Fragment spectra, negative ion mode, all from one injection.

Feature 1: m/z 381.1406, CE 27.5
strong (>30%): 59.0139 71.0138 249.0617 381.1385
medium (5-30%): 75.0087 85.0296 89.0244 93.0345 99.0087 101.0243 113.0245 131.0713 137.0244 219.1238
Ion formula C15H25O11-; adduct and structure open.
Fragment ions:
m/z 59.0139 C2H3O2-
m/z 71.0138 C3H3O2-
m/z 75.0087 C2H3O3-
m/z 85.0296 C4H5O2-
m/z 89.0244 C3H5O3-
m/z 93.0345 C6H5O-
m/z 99.0087 C4H3O3-
m/z 101.0243 C4H5O3-
m/z 113.0245 C5H5O3-
m/z 131.0713 C6H11O3-
m/z 137.0244 C7H5O3-
m/z 219.1238 C10H19O5-
m/z 249.0617 C9H13O8-
m/z 381.1385 precursor

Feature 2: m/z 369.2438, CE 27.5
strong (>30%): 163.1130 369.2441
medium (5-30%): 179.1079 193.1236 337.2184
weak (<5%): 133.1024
C24H33O3-; most likely C24H34O3 as [M-H]-. No structure assigned. Class: Benzene and substituted derivatives.
Fragment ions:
m/z 163.1130 C11H15O-
m/z 179.1079 C11H15O2-
m/z 193.1236 C12H17O2-
m/z 337.2184 C23H29O2-
m/z 369.2441 precursor

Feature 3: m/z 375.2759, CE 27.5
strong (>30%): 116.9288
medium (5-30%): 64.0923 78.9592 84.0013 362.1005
Not annotated.

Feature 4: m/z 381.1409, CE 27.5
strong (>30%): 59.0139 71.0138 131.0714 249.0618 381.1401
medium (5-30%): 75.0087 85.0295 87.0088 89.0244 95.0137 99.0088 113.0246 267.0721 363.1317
Ion formula C15H25O11-; adduct and structure open.
Fragment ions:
m/z 59.0139 C2H3O2-
m/z 71.0138 C3H3O2-
m/z 75.0087 C2H3O3-
m/z 85.0295 C4H5O2-
m/z 87.0088 C3H3O3-
m/z 89.0244 C3H5O3-
m/z 95.0137 C5H3O2-
m/z 99.0088 C4H3O3-
m/z 113.0246 C5H5O3-
m/z 131.0714 C6H11O3-
m/z 249.0618 C9H13O8-
m/z 267.0721 C9H15O9-
m/z 381.1401 precursor

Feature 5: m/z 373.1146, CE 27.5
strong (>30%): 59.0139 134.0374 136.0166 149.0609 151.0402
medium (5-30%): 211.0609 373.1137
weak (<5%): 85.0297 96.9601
C16H21O10-; most likely C16H22O10 as [M-H]-. No structure assigned. Class: Organooxygen compounds.
Fragment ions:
m/z 59.0139 C2H3O2-
m/z 85.0297 C4H5O2-
m/z 134.0374 C8H6O2-•
m/z 136.0166 C7H4O3-•
m/z 149.0609 C9H9O2-
m/z 151.0402 C8H7O3-
m/z 211.0609 C10H11O5-
m/z 373.1137 precursor

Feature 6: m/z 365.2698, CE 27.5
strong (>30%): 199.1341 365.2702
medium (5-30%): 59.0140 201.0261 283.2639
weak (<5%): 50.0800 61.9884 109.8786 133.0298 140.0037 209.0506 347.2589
Ion formula C22H37O4-; adduct and structure open.
Fragment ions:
m/z 59.0140 C2H3O2-
m/z 133.0298 C8H5O2-
m/z 199.1341 C11H19O3-
m/z 283.2639 C18H35O2-
m/z 347.2589 C22H35O3-
m/z 365.2702 precursor
Candidates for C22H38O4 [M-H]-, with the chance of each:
undec-10-enoyl undec-10-eneperoxoate, C=CCCCCCCCCC(=O)OOC(=O)CCCCCCCCC=C 0.13
bis[(1R,2S,5R)-5-methyl-2-propan-2-ylcyclohexyl], CC1CCC(C(C)C)C(OC(=O)C(=O)OC2CC(C)CCC2C(C)C)C1 0.05
CCCCCc1oc(C(O)CCCCCCCCCC(=O)O)c(C)c1C (in silico) 0.03
not listed 0.79

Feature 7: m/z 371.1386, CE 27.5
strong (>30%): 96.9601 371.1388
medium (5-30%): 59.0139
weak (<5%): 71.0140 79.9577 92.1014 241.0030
C14H27O9S-; most likely C14H28O9S as [M-H]-. No structure assigned.
Fragment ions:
m/z 59.0139 C2H3O2-
m/z 71.0140 C3H3O2-
m/z 96.9601 HO4S-
m/z 241.0030 C6H9O8S-
m/z 371.1388 precursor

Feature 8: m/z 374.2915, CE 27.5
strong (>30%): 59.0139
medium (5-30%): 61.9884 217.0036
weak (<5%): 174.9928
Ion formula C20H40NO5-; adduct and structure open.
Fragment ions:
m/z 59.0139 C2H3O2-

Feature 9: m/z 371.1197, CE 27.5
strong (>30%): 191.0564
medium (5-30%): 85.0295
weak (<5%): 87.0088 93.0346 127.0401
C13H23O12-; most likely C13H24O12 as [M-H]-. No structure assigned. Class: Organooxygen compounds.
Fragment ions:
m/z 85.0295 C4H5O2-
m/z 191.0564 C7H11O6-

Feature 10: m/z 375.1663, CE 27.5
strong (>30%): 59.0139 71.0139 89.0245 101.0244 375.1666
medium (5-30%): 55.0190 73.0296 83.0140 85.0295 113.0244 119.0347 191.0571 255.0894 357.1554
C17H27O9-; most likely C17H28O9 as [M-H]-. No structure assigned.
Fragment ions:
m/z 55.0190 C3H3O-
m/z 59.0139 C2H3O2-
m/z 71.0139 C3H3O2-
m/z 73.0296 C3H5O2-
m/z 83.0140 C4H3O2-
m/z 85.0295 C4H5O2-
m/z 89.0245 C3H5O3-
m/z 101.0244 C4H5O3-
m/z 113.0244 C5H5O3-
m/z 119.0347 C4H7O4-
m/z 191.0571 C7H11O6-
m/z 357.1554 C17H25O8-
m/z 375.1666 precursor

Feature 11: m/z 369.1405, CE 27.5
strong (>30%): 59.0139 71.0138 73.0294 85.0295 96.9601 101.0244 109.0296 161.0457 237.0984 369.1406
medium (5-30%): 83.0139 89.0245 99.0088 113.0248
Ion formula C14H25O11-; adduct and structure open.
Fragment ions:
m/z 59.0139 C2H3O2-
m/z 71.0138 C3H3O2-
m/z 73.0294 C3H5O2-
m/z 83.0139 C4H3O2-
m/z 85.0295 C4H5O2-
m/z 89.0245 C3H5O3-
m/z 99.0088 C4H3O3-
m/z 101.0244 C4H5O3-
m/z 109.0296 C6H5O2-
m/z 113.0248 C5H5O3-
m/z 161.0457 C6H9O5-
m/z 237.0984 C9H17O7-
m/z 369.1406 precursor

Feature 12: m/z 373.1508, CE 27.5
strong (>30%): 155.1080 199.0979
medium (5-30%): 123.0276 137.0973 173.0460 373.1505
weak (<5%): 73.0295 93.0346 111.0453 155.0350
C17H25O9-; most likely C17H26O9 as [M-H]-. No structure assigned. Class: Organooxygen compounds.
Fragment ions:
m/z 93.0346 C6H5O-
m/z 111.0453 C6H7O2-
m/z 137.0973 C9H13O-
m/z 155.1080 C9H15O2-
m/z 173.0460 C7H9O5-
m/z 199.0979 C10H15O4-
m/z 373.1505 precursor

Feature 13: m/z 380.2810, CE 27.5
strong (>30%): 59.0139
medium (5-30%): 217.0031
Ion formula C22H38NO4-; adduct and structure open.
Fragment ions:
m/z 59.0139 C2H3O2-

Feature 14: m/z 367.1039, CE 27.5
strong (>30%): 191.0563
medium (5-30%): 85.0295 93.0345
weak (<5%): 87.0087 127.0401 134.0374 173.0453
Level 2: 3-O-Feruloylquinic acid | C17H20O9 | [M-H]- | COc1cc(C=CC(=O)OC2CC(O)(C(=O)O)CC(O)C2O)ccc1O. Compound class: Organooxygen compounds.
Fragment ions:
m/z 85.0295 C4H5O2-
m/z 87.0087 C3H3O3-
m/z 93.0345 C6H5O-
m/z 127.0401 C6H7O3-
m/z 173.0453 C7H9O5-
m/z 191.0563 C7H11O6- quinate

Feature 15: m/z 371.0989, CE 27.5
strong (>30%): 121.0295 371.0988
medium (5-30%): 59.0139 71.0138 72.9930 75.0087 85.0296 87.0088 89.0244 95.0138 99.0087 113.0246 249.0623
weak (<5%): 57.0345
[M-H]-, C16H20O10, O=C(OCC(O)COC1OC(C(=O)O)C(O)C(O)C1O)c1ccccc1, 6-(3-benzoyloxy-2-hydroxypropoxy)-3,4,5-trihydroxyoxane-2-carboxylic acid [level 2] Regioisomers cannot be ruled out by MS2. (Organooxygen compounds).
Fragment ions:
m/z 57.0345 C3H5O-
m/z 59.0139 C2H3O2-
m/z 71.0138 C3H3O2-
m/z 72.9930 C2HO3-
m/z 75.0087 C2H3O3-
m/z 85.0296 C4H5O2-
m/z 87.0088 C3H3O3-
m/z 89.0244 C3H5O3-
m/z 95.0138 C5H3O2-
m/z 99.0087 C4H3O3-
m/z 113.0246 C5H5O3-
m/z 121.0295 C7H5O2-
m/z 249.0623 C9H13O8-
m/z 371.0988 precursor

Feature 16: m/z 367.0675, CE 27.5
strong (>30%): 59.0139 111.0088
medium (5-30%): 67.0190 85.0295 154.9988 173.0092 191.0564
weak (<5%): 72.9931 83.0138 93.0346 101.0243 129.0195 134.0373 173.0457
C16H15O10-; most likely C16H16O10 as [M-H]-. No structure assigned. Class: Carboxylic acids and derivatives.
Fragment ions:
m/z 59.0139 C2H3O2-
m/z 67.0190 C4H3O-
m/z 83.0138 C4H3O2-
m/z 85.0295 C4H5O2-
m/z 93.0346 C6H5O-
m/z 111.0088 C5H3O3-
m/z 129.0195 C5H5O4-
m/z 173.0092 C6H5O6-
Candidates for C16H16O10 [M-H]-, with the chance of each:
COc1cc(C=CC(=O)OC(C(=O)O)C(CC(=O)O)C(=O)O)ccc1O (in silico) 0.16
COc1cc(C=CC(=O)OC(=O)CC(O)(CC(=O)O)C(=O)O)ccc1O 0.04
not listed 0.80

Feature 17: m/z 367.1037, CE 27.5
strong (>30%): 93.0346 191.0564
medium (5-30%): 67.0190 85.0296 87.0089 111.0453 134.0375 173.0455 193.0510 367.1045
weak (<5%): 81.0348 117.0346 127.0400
Level 2: 3-O-Feruloylquinic acid | C17H20O9 | [M-H]- | COc1cc(C=CC(=O)OC2CC(O)(C(=O)O)CC(O)C2O)ccc1O. Compound class: Organooxygen compounds.
Fragment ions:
m/z 67.0190 C4H3O-
m/z 81.0348 C5H5O-
m/z 85.0296 C4H5O2-
m/z 87.0089 C3H3O3-
m/z 93.0346 C6H5O-
m/z 111.0453 C6H7O2-
m/z 117.0346 C8H5O-
m/z 127.0400 C6H7O3-
m/z 134.0375 C8H6O2-•
m/z 173.0455 C7H9O5-
m/z 191.0564 C7H11O6- quinate
m/z 193.0510 C10H9O4-
m/z 367.1045 precursor

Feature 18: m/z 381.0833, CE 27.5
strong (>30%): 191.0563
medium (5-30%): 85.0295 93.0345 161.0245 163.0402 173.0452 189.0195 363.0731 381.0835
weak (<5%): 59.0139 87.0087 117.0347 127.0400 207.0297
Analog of Chlorogenic Acid (O=C(C=Cc1ccc(O)c(O)c1)OC1CC(O)(C(=O)O)CC(O)C1O); mass difference +27.9949, +CO. Likely C17H18O10, observed as [M-H]-. The link is tentative.
Fragment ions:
m/z 59.0139 C2H3O2-
m/z 85.0295 C4H5O2-
m/z 87.0087 C3H3O3-
m/z 93.0345 C6H5O-
m/z 117.0347 C8H5O-
m/z 127.0400 C6H7O3-
m/z 161.0245 C9H5O3-
m/z 163.0402 C9H7O3-
m/z 173.0452 C7H9O5-
m/z 191.0563 C7H11O6-
m/z 207.0297 C10H7O5-
m/z 381.0835 precursor

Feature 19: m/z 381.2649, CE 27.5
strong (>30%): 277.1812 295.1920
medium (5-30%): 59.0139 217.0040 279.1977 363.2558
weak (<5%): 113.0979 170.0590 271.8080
C22H37O5-; most likely C22H38O5 as [M-H]-. No structure assigned. Class: Fatty Acyls.
Fragment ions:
m/z 59.0139 C2H3O2-
m/z 277.1812 C17H25O3-
m/z 279.1977 C17H27O3-
m/z 295.1920 C17H27O4-

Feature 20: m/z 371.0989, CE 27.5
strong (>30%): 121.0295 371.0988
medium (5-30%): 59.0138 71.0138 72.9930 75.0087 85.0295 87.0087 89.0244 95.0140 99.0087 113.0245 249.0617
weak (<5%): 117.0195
C16H20O10, seen as [M-H]-. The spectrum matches 6-(3-benzoyloxy-2-hydroxypropoxy)-3,4,5-trihydroxyoxane-2-carboxylic acid, O=C(OCC(O)COC1OC(C(=O)O)C(O)C(O)C1O)c1ccccc1 (MSI level 2). No standard was run, so an isomer is possible. Class: Organic oxygen compounds > Organooxygen compounds.
Fragment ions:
m/z 59.0138 C2H3O2-
m/z 71.0138 C3H3O2-
m/z 72.9930 C2HO3-
m/z 75.0087 C2H3O3-
m/z 85.0295 C4H5O2-
m/z 87.0087 C3H3O3-
m/z 89.0244 C3H5O3-
m/z 95.0140 C5H3O2-
m/z 99.0087 C4H3O3-
m/z 113.0245 C5H5O3-
m/z 117.0195 C4H5O4-
m/z 121.0295 C7H5O2-
m/z 249.0617 C9H13O8-
m/z 371.0988 precursor

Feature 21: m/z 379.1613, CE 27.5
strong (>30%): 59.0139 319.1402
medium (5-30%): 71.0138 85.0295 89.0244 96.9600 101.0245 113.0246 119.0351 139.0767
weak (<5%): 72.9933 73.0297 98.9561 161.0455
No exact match. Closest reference: a known compound, CC1=C(COC2OC(CO)C(O)C(O)C2O)C(C(CO)C(=O)O)CC1 ([M-H]- 361.1504), shifted by +18.0106 (+H2O). That gives C16H27O10-. Treat the relationship as a lead only.
Fragment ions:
m/z 59.0139 C2H3O2-
m/z 71.0138 C3H3O2-
m/z 72.9933 C2HO3-
m/z 73.0297 C3H5O2-
m/z 85.0295 C4H5O2-
m/z 89.0244 C3H5O3-
m/z 101.0245 C4H5O3-
m/z 113.0246 C5H5O3-
m/z 119.0351 C4H7O4-
m/z 161.0455 C6H9O5-

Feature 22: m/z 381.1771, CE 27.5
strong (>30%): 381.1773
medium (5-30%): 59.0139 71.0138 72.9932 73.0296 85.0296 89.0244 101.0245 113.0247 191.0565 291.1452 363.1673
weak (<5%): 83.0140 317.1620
C16H29O10-; most likely C16H30O10 as [M-H]-. No structure assigned.
Fragment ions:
m/z 59.0139 C2H3O2-
m/z 71.0138 C3H3O2-
m/z 72.9932 C2HO3-
m/z 73.0296 C3H5O2-
m/z 83.0140 C4H3O2-
m/z 85.0296 C4H5O2-
m/z 89.0244 C3H5O3-
m/z 101.0245 C4H5O3-
m/z 113.0247 C5H5O3-
m/z 191.0565 C7H11O6-
m/z 291.1452 C13H23O7-
m/z 363.1673 C16H27O9-
m/z 381.1773 precursor

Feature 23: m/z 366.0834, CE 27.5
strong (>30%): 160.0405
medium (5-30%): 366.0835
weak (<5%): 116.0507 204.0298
C16H16NO9-; most likely C16H17NO9 as [M-H]-. No structure assigned.
Fragment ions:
m/z 160.0405 C9H6NO2-
m/z 366.0835 precursor
Candidates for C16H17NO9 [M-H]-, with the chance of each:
Xanthurenate-8-O-glucoside, O=C(O)c1cc(O)c2cccc(OC3OC(CO)C(O)C(O)C3O)c2n1 0.35
Zeanoside B, O=C(O)c1cc(=O)[nH]c2c(OC3OC(CO)C(O)C(O)C3O)cccc12 0.16
O=C(O)c1cc(OC2OC(CO)C(O)C(O)C2O)nc2c(O)cccc12 (in silico) 0.03
not listed 0.46

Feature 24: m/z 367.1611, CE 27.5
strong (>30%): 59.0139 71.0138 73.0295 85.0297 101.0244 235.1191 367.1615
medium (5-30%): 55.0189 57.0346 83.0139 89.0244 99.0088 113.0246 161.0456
Level 3: related to the [M-H]- ion of a known compound, CCCOC1OC(CO)C(O)C(O)C1OC1OCC(O)C(O)C1O, with +CH2 (+14.0157 Da). Formula C15H28O10, [M-H]-. Suggests one more CH2 (methylated form or homolog).
Fragment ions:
m/z 55.0189 C3H3O-
m/z 57.0346 C3H5O-
m/z 59.0139 C2H3O2-
m/z 71.0138 C3H3O2-
m/z 73.0295 C3H5O2-
m/z 83.0139 C4H3O2-
m/z 85.0297 C4H5O2-
m/z 89.0244 C3H5O3-
m/z 99.0088 C4H3O3-
m/z 101.0244 C4H5O3-
m/z 113.0246 C5H5O3-
m/z 161.0456 C6H9O5-
m/z 235.1191 C10H19O6-
m/z 367.1615 precursor

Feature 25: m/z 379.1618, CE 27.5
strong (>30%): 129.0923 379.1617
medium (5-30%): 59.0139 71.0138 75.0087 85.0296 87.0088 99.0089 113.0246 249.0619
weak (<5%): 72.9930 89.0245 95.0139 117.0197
C16H27O10-; most likely C16H28O10 as [M-H]-. No structure assigned. Class: Fatty Acyls.
Fragment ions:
m/z 59.0139 C2H3O2-
m/z 71.0138 C3H3O2-
m/z 72.9930 C2HO3-
m/z 75.0087 C2H3O3-
m/z 85.0296 C4H5O2-
m/z 87.0088 C3H3O3-
m/z 89.0245 C3H5O3-
m/z 95.0139 C5H3O2-
m/z 99.0089 C4H3O3-
m/z 113.0246 C5H5O3-
m/z 129.0923 C7H13O2-
m/z 249.0619 C9H13O8-
m/z 379.1617 precursor

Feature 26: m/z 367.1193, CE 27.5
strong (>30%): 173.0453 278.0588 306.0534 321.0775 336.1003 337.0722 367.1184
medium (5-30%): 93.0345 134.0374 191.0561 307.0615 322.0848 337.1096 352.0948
C21H19O6-; most likely C21H20O6 as [M-H]-. No structure assigned.
Fragment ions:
m/z 93.0345 C6H5O-
m/z 134.0374 C8H6O2-•
m/z 173.0453 C7H9O5-
m/z 191.0561 C7H11O6-
m/z 278.0588 C17H10O4-•
m/z 306.0534 C18H10O5-•
m/z 307.0615 C18H11O5-
m/z 321.0775 C19H13O5-
m/z 322.0848 C19H14O5-•
m/z 336.1003 C20H16O5-•
m/z 337.0722 C19H13O6-
m/z 352.0948 C20H16O6-•
m/z 367.1184 precursor

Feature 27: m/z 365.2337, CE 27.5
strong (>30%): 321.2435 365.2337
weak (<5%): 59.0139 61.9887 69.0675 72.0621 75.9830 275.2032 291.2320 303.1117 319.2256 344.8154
Ion formula C21H33O5-; adduct and structure open.
Fragment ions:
m/z 59.0139 C2H3O2-
m/z 321.2435 C20H33O3-
m/z 365.2337 precursor

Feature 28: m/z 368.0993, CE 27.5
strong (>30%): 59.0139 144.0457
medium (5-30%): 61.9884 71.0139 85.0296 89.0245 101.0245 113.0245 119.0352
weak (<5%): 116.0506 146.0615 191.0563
Ion formula C16H18NO9-; adduct and structure open.
Fragment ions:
m/z 59.0139 C2H3O2-
m/z 71.0139 C3H3O2-
m/z 85.0296 C4H5O2-
m/z 89.0245 C3H5O3-
m/z 101.0245 C4H5O3-
m/z 113.0245 C5H5O3-
m/z 119.0352 C4H7O4-
m/z 144.0457 C9H6NO-

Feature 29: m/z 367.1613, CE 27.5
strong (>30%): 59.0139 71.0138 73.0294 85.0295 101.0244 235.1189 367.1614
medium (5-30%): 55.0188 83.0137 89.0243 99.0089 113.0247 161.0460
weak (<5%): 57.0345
Ion formula C15H27O10-; adduct and structure open.
Fragment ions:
m/z 55.0188 C3H3O-
m/z 57.0345 C3H5O-
m/z 59.0139 C2H3O2-
m/z 71.0138 C3H3O2-
m/z 73.0294 C3H5O2-
m/z 83.0137 C4H3O2-
m/z 85.0295 C4H5O2-
m/z 89.0243 C3H5O3-
m/z 99.0089 C4H3O3-
m/z 101.0244 C4H5O3-
m/z 113.0247 C5H5O3-
m/z 161.0460 C6H9O5-
m/z 235.1189 C10H19O6-
m/z 367.1614 precursor

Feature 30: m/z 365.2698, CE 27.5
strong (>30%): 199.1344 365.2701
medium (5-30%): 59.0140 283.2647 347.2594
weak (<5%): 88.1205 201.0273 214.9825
Ion formula C22H37O4-; adduct and structure open.
Fragment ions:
m/z 59.0140 C2H3O2-
m/z 199.1344 C11H19O3-
m/z 283.2647 C18H35O2-
m/z 347.2594 C22H35O3-
m/z 365.2701 precursor
Candidates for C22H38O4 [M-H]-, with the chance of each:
undec-10-enoyl undec-10-eneperoxoate, C=CCCCCCCCCC(=O)OOC(=O)CCCCCCCCC=C 0.13
bis[(1R,2S,5R)-5-methyl-2-propan-2-ylcyclohexyl], CC1CCC(C(C)C)C(OC(=O)C(=O)OC2CC(C)CCC2C(C)C)C1 0.05
CCCCCc1oc(C(O)CCCCCCCCCC(=O)O)c(C)c1C (in silico) 0.03
not listed 0.79

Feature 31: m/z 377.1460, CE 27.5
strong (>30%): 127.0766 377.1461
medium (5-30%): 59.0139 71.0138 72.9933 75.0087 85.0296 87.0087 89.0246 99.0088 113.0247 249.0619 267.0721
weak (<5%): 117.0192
Ion formula C16H25O10-; adduct and structure open.
Fragment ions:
m/z 59.0139 C2H3O2-
m/z 71.0138 C3H3O2-
m/z 72.9933 C2HO3-
m/z 75.0087 C2H3O3-
m/z 85.0296 C4H5O2-
m/z 87.0087 C3H3O3-
m/z 89.0246 C3H5O3-
m/z 99.0088 C4H3O3-
m/z 113.0247 C5H5O3-
m/z 117.0192 C4H5O4-
m/z 127.0766 C7H11O2-
m/z 249.0619 C9H13O8-
m/z 267.0721 C9H15O9-
m/z 377.1461 precursor

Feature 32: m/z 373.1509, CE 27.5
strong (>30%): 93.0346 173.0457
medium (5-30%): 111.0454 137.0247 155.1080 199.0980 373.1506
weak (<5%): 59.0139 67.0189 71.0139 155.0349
C17H25O9-; most likely C17H26O9 as [M-H]-. No structure assigned. Class: Organooxygen compounds.
Fragment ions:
m/z 59.0139 C2H3O2-
m/z 67.0189 C4H3O-
m/z 71.0139 C3H3O2-
m/z 93.0346 C6H5O-
m/z 111.0454 C6H7O2-
m/z 137.0247 C7H5O3-
m/z 155.0349 C7H7O4-
m/z 155.1080 C9H15O2-
m/z 173.0457 C7H9O5-
m/z 199.0980 C10H15O4-
m/z 373.1506 precursor

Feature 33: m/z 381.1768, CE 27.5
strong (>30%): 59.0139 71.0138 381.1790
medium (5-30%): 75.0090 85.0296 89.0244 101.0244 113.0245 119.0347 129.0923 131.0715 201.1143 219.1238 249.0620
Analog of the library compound (CC(C)CCC(O)CCOC1OC(CO)C(O)C(O)C1OC1OC(CO)C(O)C(O)C1O); mass difference -88.0524, -C4H8O2. Likely C16H30O10, observed as [M-H]-. Treat the relationship as a lead only.
Fragment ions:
m/z 59.0139 C2H3O2-
m/z 71.0138 C3H3O2-
m/z 85.0296 C4H5O2-
m/z 89.0244 C3H5O3-
m/z 101.0244 C4H5O3-
m/z 113.0245 C5H5O3-
m/z 119.0347 C4H7O4-
m/z 219.1238 C10H19O5-
m/z 381.1790 precursor

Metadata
Organism listed for the study: Crataegus pinnatifida
Instrument: Q Exactive
Project: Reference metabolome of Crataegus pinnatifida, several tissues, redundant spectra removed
